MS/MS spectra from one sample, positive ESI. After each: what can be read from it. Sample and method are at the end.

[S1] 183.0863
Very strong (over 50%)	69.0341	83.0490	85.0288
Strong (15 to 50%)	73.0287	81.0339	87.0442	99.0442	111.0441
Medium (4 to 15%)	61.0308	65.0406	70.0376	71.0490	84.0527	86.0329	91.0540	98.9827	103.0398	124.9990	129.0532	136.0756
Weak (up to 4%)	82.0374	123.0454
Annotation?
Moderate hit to Mannitol, OCC(O)C(O)C(O)C(O)CO; C6H14O6 as [M+H]+. The formula is firmer than the structure. Compound class: Organooxygen compounds. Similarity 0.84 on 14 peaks. Retention 15 s.
Annotated peaks: 111.0441: C6H7O2+ (H8O4 lost); 103.0398: C4H7O3+ (C2H8O3 lost); 99.0442: C5H7O2+ (CH8O4 lost); 87.0442: C4H7O2+ (C2H8O4 lost); 85.0288: C4H5O2+ (C2H10O4 lost); 83.0490: C5H7O+; 81.0339: C5H5O+; 73.0287: C3H5O2+; 71.0490: C4H7O+; 69.0341: C4H5O+

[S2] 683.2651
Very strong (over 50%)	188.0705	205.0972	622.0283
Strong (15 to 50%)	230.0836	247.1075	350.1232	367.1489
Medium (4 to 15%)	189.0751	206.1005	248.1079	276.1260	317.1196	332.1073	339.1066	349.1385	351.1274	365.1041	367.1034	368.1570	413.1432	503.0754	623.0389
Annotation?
No confident match or formula. Retention 36 s.

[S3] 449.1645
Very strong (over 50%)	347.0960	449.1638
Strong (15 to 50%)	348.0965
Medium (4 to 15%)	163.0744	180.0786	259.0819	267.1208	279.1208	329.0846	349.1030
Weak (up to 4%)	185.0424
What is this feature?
Ion C17H30NaO12+, likely [M+Na]+ of C17H30O12; structure open. (p = 0.97). Retention 86 s.
Structure candidates for C17H30O12 [M+Na]+, most likely first: CC(C)CC(=O)OC1OC(COC2OC(CO)C(O)C(O)C2O)C(O)C(O)C1O 7%; CCC(C)C(=O)OC1OC(COC2OC(CO)C(O)C(O)C2O)C(O)C(O)C1O 5%; something else 88%
Annotated peaks: 449.1638: precursor; 329.0846: C12H18NaO9+; 279.1208: C13H20NaO5+; 267.1208: C12H20NaO5+; 259.0819: C11H15O7+

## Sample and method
Study organism: Homo sapiens
Instrument: maXis
Preparation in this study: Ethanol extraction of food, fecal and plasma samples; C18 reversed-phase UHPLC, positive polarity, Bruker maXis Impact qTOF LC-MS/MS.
Run details: method: C18 RP-UHPLC, positive polarity, Bruker maXis Impact; extract: ethanol; material: pear.A
Title: CIAO C18-LC-MS/MS Positive Polarity
